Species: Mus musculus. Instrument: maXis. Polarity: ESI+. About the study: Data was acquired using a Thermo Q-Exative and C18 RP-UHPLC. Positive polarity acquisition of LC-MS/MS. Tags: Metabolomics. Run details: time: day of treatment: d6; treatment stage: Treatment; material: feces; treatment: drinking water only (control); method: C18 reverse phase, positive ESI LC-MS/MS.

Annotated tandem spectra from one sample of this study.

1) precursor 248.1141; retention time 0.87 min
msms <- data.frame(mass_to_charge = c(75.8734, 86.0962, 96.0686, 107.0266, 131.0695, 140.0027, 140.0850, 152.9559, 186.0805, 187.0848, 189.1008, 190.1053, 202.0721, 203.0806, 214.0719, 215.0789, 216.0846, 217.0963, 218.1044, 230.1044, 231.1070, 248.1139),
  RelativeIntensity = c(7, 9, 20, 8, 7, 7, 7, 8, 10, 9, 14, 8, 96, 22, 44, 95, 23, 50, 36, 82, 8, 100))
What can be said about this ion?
Ion C11H14N5O2+, likely [M+H]+ of C11H13N5O2; structure open.
Fragment ions: 248.1139 C11H14N5O2+ precursor | 230.1044 C11H12N5O+ loss of H2O | 218.1044 C10H12N5O+ loss of CH2O | 217.0963 C10H11N5O+• | 215.0789 C10H9N5O+• | 214.0719 C10H8N5O+ loss of CH6O | 202.0721 C9H8N5O+ loss of C2H6O | 189.1008 C9H11N5+•
Ranked candidates for C11H13N5O2 [M+H]+: CC(CO)c1cn2c3nc[nH]c3c(=O)n(C)c2n1 (in silico): 0.17 | other: 0.83

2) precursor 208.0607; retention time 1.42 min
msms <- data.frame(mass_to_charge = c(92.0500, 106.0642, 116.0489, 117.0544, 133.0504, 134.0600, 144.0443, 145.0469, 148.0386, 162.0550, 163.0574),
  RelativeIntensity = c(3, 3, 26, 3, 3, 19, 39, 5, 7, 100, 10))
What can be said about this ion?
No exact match. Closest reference: 2-oxo-1,2,3,4-tetrahydroquinoline-4-carboxylic acid, O=C1CC(C(=O)O)c2ccccc2N1 ([M+H]+ 192.0655), shifted by +15.9949 (+O). That gives C10H9NO4 ([M+H]+). The link is tentative.
Fragment ions: 162.0550 C9H8NO2+ loss of CH2O2 | 148.0386 C8H6NO2+ loss of C2H4O2 | 144.0443 C9H6NO+ loss of CH2O2 + H2O | 134.0600 C8H8NO+ loss of C2H2O3

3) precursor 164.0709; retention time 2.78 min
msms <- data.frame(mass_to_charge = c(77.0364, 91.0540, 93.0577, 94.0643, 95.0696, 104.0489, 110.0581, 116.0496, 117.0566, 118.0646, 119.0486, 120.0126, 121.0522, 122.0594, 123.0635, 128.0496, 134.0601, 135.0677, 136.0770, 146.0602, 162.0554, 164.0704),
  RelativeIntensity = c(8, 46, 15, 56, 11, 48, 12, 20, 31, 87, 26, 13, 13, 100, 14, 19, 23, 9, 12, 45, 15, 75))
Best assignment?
The ion is C9H10NO2+.
Fragment ions: 164.0704 C9H10NO2+ precursor | 146.0602 C9H8NO+ loss of H2O | 134.0601 C8H8NO+ loss of CH2O | 128.0496 C9H6N+ loss of 2 H2O | 122.0594 C7H8NO+ loss of C2H2O | 121.0522 C7H7NO+• | 119.0486 C8H7O+ loss of CH3NO | 118.0646 C8H8N+ loss of CH2O2 | 117.0566 C8H7N+• | 116.0496 C8H6N+ loss of CH4O2 | 104.0489 C7H6N+ loss of C2H4O2 | 94.0643 C6H8N+ loss of C3H2O2 | 91.0540 C7H7+ loss of C2H3NO2

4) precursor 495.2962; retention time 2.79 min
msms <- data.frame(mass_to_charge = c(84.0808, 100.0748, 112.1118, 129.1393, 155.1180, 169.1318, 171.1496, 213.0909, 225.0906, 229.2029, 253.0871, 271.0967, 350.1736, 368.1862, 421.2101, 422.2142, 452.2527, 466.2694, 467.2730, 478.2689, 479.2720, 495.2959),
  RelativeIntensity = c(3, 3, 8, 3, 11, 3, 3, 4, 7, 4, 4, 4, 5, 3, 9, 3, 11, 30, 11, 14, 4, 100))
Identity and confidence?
Ion C28H39N4O4+, likely [M+H]+ of C28H38N4O4; structure open.
Fragment ions: 495.2959 C28H39N4O4+ precursor | 478.2689 C28H36N3O4+ loss of NH3 | 466.2694 C27H36N3O4+ loss of CH3N | 452.2527 C26H34N3O4+ loss of C2H5N | 421.2101 C25H29N2O4+ loss of C3H10N2 | 368.1862 C22H26NO4+ | 350.1736 C22H24NO3+ | 253.0871 C19H11N+• | 229.2029 C11H25N4O+ | 225.0906 C15H13O2+ | 213.0909 C14H13O2+ | 171.1496 C9H19N2O+ | 155.1180 C8H15N2O+ | 129.1393 C7H17N2+ | 112.1118 C7H14N+ | 100.0748 C5H10NO+ | 84.0808 C5H10N+
Ranked candidates for C28H38N4O4 [M+H]+: O=C1CC2NCCCNCCCCN(CCCN1)C(=O)CCc1ccc(O)c(c1)Oc1ccc2cc1 (in silico): 0.18 | other: 0.82

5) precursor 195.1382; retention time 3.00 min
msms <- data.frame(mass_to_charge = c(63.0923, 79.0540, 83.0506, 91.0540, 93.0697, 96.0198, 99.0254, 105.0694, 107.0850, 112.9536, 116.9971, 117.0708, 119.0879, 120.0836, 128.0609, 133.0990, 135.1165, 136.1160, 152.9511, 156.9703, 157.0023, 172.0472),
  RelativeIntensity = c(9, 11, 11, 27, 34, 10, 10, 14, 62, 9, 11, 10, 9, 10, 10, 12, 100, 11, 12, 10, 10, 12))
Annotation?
The ion is C12H19O2+.
Fragment ions: 135.1165 C10H15+ loss of C2H4O2 | 107.0850 C8H11+ loss of C4H8O2 | 105.0694 C8H9+ loss of C4H10O2 | 93.0697 C7H9+ | 91.0540 C7H7+ | 79.0540 C6H7+
Ranked candidates for C12H18O2 [M+H]+: C=C(C)C1CC=C(C)C(OC(C)=O)C1: 0.27 | Myrtenyl acetate, CC(=O)OCC1=CCC2CC1C2(C)C: 0.17 | p-Mentha-1(7),5-dien-2-ol acetate, C=C1C=CC(C(C)C)CC1OC(C)=O: 0.08 | other: 0.48

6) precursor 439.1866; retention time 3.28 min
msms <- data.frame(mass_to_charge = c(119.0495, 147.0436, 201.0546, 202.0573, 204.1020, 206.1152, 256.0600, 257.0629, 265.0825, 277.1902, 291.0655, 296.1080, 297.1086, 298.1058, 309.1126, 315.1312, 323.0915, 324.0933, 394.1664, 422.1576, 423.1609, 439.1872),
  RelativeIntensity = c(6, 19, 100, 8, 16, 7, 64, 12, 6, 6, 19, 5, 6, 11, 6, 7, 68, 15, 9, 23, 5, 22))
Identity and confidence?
The ion is C24H27N2O6+.
Fragment ions: 439.1872 C24H27N2O6+ precursor | 422.1576 C24H24NO6+ loss of NH3 | 394.1664 C23H24NO5+ loss of CH3NO | 323.0915 C19H15O5+ | 309.1126 C19H17O4+ | 298.1058 C17H16NO4+ | 297.1086 C13H17N2O6+ | 296.1080 C21H14NO+ | 291.0655 C18H11O4+ | 265.0825 C12H13N2O5+ | 256.0600 C14H10NO4+ | 204.1020 C12H14NO2+ | 201.0546 C12H9O3+ | 147.0436 C9H7O2+ | 119.0495 C8H7O+

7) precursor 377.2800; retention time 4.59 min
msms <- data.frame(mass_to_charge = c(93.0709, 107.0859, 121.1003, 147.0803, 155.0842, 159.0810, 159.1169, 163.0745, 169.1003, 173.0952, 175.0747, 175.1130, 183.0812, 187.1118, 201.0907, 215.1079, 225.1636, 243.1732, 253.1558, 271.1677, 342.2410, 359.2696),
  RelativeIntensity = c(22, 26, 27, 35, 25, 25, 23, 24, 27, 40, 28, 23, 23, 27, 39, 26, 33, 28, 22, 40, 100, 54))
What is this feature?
Ion C22H37N2O3+, likely [M+H]+ of C22H36N2O3; structure open.
Fragment ions: 359.2696 C22H35N2O2+ loss of H2O | 342.2410 C22H32NO2+ loss of H2O + NH3 | 243.1732 C17H23O+ | 201.0907 C13H13O2+ | 187.1118 C13H15O+ | 183.0812 C13H11O+ | 175.0747 C11H11O2+ | 173.0952 C12H13O+ | 169.1003 C13H13+ | 163.0745 C10H11O2+ | 159.1169 C12H15+ | 159.0810 C11H11O+ | 147.0803 C10H11O+ | 121.1003 C9H13+ | 107.0859 C8H11+

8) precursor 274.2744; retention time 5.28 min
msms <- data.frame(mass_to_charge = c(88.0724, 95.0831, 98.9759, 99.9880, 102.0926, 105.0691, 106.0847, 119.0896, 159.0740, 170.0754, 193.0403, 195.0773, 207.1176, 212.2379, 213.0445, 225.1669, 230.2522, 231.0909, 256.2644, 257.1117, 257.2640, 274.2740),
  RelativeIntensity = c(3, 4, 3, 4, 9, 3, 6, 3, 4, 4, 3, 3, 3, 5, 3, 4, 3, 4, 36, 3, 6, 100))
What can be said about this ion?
The ion is C16H36NO2+.
Fragment ions: 274.2740 C16H36NO2+ precursor | 256.2644 C16H34NO+ loss of H2O | 212.2379 C14H30N+ loss of C2H6O2
Ranked candidates: Palmitic acid, CCCCCCCCCCCCCCCC(=O)O as [M+NH4]+: 0.28 | Lauryldiethanolamine, CCCCCCCCCCCCN(CCO)CCO as [M+H]+: 0.09 | other: 0.63

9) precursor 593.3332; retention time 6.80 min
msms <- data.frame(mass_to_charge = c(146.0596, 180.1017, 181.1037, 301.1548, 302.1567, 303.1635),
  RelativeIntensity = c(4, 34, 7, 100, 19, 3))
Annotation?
The ion is C33H45N4O6+.
Fragment ions: 301.1548 C17H21N2O3+ | 180.1017 C10H14NO2+ | 146.0596 C9H8NO+

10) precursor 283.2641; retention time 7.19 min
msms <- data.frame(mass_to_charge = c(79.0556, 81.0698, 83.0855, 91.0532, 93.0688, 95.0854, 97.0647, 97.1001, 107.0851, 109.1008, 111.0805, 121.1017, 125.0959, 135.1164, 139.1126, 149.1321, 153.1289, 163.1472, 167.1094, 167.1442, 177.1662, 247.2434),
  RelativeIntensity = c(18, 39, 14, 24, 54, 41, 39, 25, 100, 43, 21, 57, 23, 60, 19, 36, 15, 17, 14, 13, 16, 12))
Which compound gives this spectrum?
The ion is C18H35O2+. Likely class: Fatty Acyls.
Fragment ions: 149.1321 C11H17+ | 139.1126 C9H15O+ | 135.1164 C10H15+ | 125.0959 C8H13O+ | 121.1017 C9H13+ | 111.0805 C7H11O+ | 109.1008 C8H13+ | 107.0851 C8H11+ | 97.1001 C7H13+ | 97.0647 C6H9O+ | 95.0854 C7H11+ | 93.0688 C7H9+ | 91.0532 C7H7+ | 83.0855 C6H11+ | 81.0698 C6H9+

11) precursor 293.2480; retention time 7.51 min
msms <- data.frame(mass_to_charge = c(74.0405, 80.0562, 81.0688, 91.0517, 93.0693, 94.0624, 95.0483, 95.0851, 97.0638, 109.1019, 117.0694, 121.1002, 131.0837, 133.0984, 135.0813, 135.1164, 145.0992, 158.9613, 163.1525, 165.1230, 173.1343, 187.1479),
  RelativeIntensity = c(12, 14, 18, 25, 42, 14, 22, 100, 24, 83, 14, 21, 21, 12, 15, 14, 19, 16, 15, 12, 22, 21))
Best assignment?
The ion is C19H33O2+.
Fragment ions: 135.1164 C10H15+ | 121.1002 C9H13+ | 117.0694 C9H9+ | 109.1019 C8H13+ | 97.0638 C6H9O+ | 95.0851 C7H11+ | 95.0483 C6H7O+ | 93.0693 C7H9+ | 81.0688 C6H9+
